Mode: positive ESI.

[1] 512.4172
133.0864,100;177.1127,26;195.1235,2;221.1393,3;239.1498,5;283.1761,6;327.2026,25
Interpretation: Likely formula C26H54O8 ([M+NH4]+, ion C26H58NO8+). Class: Organooxygen compounds. Confidence 0.96. It comes off at 416 s.
Peaks: 327.2026 C14H31O8+; 283.1761 C12H27O7+; 239.1498 C10H23O6+; 177.1127 C8H17O4+; 133.0864 C6H13O3+
Possible structures for C26H54O8 [M+NH4]+ (probability): Dodecylheptaglycol, CCCCCCCCCCCCOCCOCCOCCOCCOCCOCCOCCO, p=0.38; CCCCCCCCCCC(C)OCCOCCOCCOCCOCCOCCOCCO (in silico), p=0.04; CCCCCCCC(CCCC)OCCOCCOCCOCCOCCOCCOCCO, p=0.04; not listed, p=0.54

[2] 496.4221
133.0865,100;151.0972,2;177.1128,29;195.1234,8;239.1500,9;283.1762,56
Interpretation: Likely formula C26H54O7 ([M+NH4]+, ion C26H58NO7+). Class: Organooxygen compounds. Confidence 0.96. It comes off at 502 s.
Peaks: 283.1762 C12H27O7+; 239.1500 C10H23O6+; 195.1234 C8H19O5+
Possible structures for C26H54O7 [M+NH4]+ (probability): 3,6,9,12,15,18-Hexaoxadotriacontan-1-ol, CCCCCCCCCCCCCCOCCOCCOCCOCCOCCOCCO, p=0.43; CCCCCCCCCCCCC(C)OCCOCCOCCOCCOCCOCCO (in silico), p=0.07; not listed, p=0.50

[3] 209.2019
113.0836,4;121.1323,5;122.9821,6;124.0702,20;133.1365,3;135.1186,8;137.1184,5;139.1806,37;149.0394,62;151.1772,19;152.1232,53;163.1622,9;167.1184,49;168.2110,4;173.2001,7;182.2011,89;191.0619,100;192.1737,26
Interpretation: No annotation. It comes off at 1149 s.

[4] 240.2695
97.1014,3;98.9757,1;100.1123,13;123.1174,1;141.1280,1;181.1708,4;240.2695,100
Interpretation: Composition C16H34N+; not identified further. Confidence 0.99. It comes off at 586 s.
Peaks: 240.2695 C16H34N+ precursor; 123.1174 C9H15+; 100.1123 C6H14N+; 97.1014 C7H13+

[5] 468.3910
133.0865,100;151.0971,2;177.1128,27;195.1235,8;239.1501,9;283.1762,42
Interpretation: Likely formula C24H50O7 ([M+NH4]+, ion C24H54NO7+). Class: Organooxygen compounds. Confidence 0.96. It comes off at 422 s.
Peaks: 283.1762 C12H27O7+; 239.1501 C10H23O6+; 195.1235 C8H19O5+
Possible structures for C24H50O7 [M+NH4]+ (probability): Hexaethylene glycol monododecyl ether, CCCCCCCCCCCCOCCOCCOCCOCCOCCOCCO, p=0.30; CCCCCCCCCCC(C)OCCOCCOCCOCCOCCOCCO (in silico), p=0.07; CC(C)CC(C)CC(CC(C)C)OCCOCCOCCOCCOCCOCCO, p=0.07; not listed, p=0.56

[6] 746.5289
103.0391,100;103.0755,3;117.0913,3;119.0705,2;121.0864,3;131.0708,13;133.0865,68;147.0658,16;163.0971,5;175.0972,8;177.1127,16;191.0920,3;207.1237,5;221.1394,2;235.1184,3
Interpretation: Likely formula C36H72O14 ([M+NH4]+, ion C36H76NO14+). Class: Carboxylic acids and derivatives. Confidence 0.98. It comes off at 306 s.
Peaks: 207.1237 C9H19O5+; 177.1127 C8H17O4+; 175.0972 C8H15O4+; 163.0971 C7H15O4+; 147.0658 C6H11O4+; 133.0865 C6H13O3+; 131.0708 C6H11O3+; 103.0391 C4H7O3+
Possible structures for C36H72O14 [M+NH4]+ (probability): CCCCCCCCCCCCOCCOCCOCCOCCOCCOCCOCCOCCOCCOCCOCCOCC(=O)O, p=0.21; CCCCCCCCOCCOCCOCCOCCOCCOCCOCCOCCOCCOCCOCCOCC(=O)OC(C)(C)C, p=0.19; not listed, p=0.60

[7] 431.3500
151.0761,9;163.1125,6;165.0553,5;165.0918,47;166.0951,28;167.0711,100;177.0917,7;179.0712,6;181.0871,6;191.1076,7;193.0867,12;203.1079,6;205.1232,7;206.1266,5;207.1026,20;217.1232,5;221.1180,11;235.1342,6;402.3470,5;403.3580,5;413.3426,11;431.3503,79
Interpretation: Formula only (level 4): C23H46N2O5, [M+H]+. It comes off at 942 s.
Peaks: 431.3503 C23H47N2O5+ precursor; 235.1342 C14H19O3+; 221.1180 C13H17O3+; 217.1232 C14H17O2+; 207.1026 C12H15O3+; 205.1232 C13H17O2+; 203.1079 C13H15O2+; 193.0867 C11H13O3+; 191.1076 C12H15O2+; 181.0871 C10H13O3+; 179.0712 C10H11O3+; 177.0917 C11H13O2+; 167.0711 C9H11O3+; 165.0918 C10H13O2+; 165.0553 C9H9O3+; 163.1125 C11H15O+; 151.0761 C9H11O2+

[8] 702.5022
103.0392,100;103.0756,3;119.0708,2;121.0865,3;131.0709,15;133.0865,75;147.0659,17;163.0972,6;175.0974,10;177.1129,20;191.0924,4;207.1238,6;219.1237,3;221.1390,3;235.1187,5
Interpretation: Likely formula C34H68O13 ([M+NH4]+, ion C34H72NO13+). Class: Carboxylic acids and derivatives. Confidence 0.99. It comes off at 304 s.
Peaks: 235.1187 C10H19O6+; 207.1238 C9H19O5+; 191.0924 C8H15O5+; 177.1129 C8H17O4+; 175.0974 C8H15O4+; 163.0972 C7H15O4+; 147.0659 C6H11O4+; 133.0865 C6H13O3+; 131.0709 C6H11O3+; 103.0392 C4H7O3+
Possible structures for C34H68O13 [M+NH4]+ (probability): CCCCCCCCOCCOCCOCCOCCOCCOCCOCCOCCOCCOCCOCC(=O)OC(C)(C)C, p=0.19; CCCCCCCCCCCCOCCOCCOCCOCCOCCOCCOCCOCCOCCOCCOCC(=O)O, p=0.10; CCCCCCCCCCCCOC(=O)COCCOCCOCCOCCOCCOCCOCCOCCOCCOCCO (in silico), p=0.03; not listed, p=0.68

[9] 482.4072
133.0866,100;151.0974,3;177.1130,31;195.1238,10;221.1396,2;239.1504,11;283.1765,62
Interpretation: Likely formula C25H52O7 ([M+NH4]+, ion C25H56NO7+). Class: Organooxygen compounds. Confidence 0.90. It comes off at 458 s.
Peaks: 283.1765 C12H27O7+; 239.1504 C10H23O6+; 195.1238 C8H19O5+
Possible structures for C25H52O7 [M+NH4]+ (probability): CCCCCCCCCCCCCOCCOCCOCCOCCOCCOCCO, p=0.24; CCCCCCCCCCCC(C)OCCOCCOCCOCCOCCOCCO (in silico), p=0.08; not listed, p=0.68

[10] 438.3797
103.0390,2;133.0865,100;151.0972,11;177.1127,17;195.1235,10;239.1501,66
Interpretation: Likely formula C23H48O6 ([M+NH4]+, ion C23H52NO6+). Class: Organooxygen compounds. Confidence 0.92. It comes off at 477 s.
Peaks: 239.1501 C10H23O6+; 195.1235 C8H19O5+; 151.0972 C6H15O4+
Possible structures for C23H48O6 [M+NH4]+ (probability): 2-[2-[2-[2-(2-tridecoxyethoxy)ethoxy]ethoxy]ethoxy]ethanol, CCCCCCCCCCCCCOCCOCCOCCOCCOCCO, p=0.13; CCCCCCCCCCCC(C)OCCOCCOCCOCCOCCO (in silico), p=0.12; not listed, p=0.75

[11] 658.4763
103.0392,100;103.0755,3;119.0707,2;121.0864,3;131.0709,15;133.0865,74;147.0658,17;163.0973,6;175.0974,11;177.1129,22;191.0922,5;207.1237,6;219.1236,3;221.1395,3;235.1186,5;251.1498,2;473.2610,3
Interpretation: Likely formula C32H64O12 ([M+NH4]+, ion C32H68NO12+). Class: Carboxylic acids and derivatives. Confidence 0.99. It comes off at 306 s.
Peaks: 235.1186 C10H19O6+; 207.1237 C9H19O5+; 191.0922 C8H15O5+; 177.1129 C8H17O4+; 175.0974 C8H15O4+; 163.0973 C7H15O4+; 147.0658 C6H11O4+; 133.0865 C6H13O3+; 131.0709 C6H11O3+; 103.0392 C4H7O3+
Possible structures for C32H64O12 [M+NH4]+ (probability): CCCCCCCCCCCCOCCOCCOCCOCCOCCOCCOCCOCCOCCOCC(=O)O, p=0.16; CCCCCCCCOCCOCCOCCOCCOCCOCCOCCOCCOCCOCC(=O)OC(C)(C)C, p=0.13; CCCCCCCCCCCCOC(=O)COCCOCCOCCOCCOCCOCCOCCOCCOCCO (in silico), p=0.04; not listed, p=0.67

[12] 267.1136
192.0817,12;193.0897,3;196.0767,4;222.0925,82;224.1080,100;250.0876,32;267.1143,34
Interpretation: Composition C16H15N2O2+; not identified further. Class: Benzazepines. Confidence 1.00. It comes off at 191 s.
Peaks: 267.1143 C16H15N2O2+ precursor; 250.0876 C16H12NO2+ loss of NH3; 224.1080 C15H14NO+ loss of HNCO; 222.0925 C15H12NO+ loss of CH3NO; 192.0817 C14H10N+ loss of C2H5NO2

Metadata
MS platform: LTQ Velos ETD
Sample: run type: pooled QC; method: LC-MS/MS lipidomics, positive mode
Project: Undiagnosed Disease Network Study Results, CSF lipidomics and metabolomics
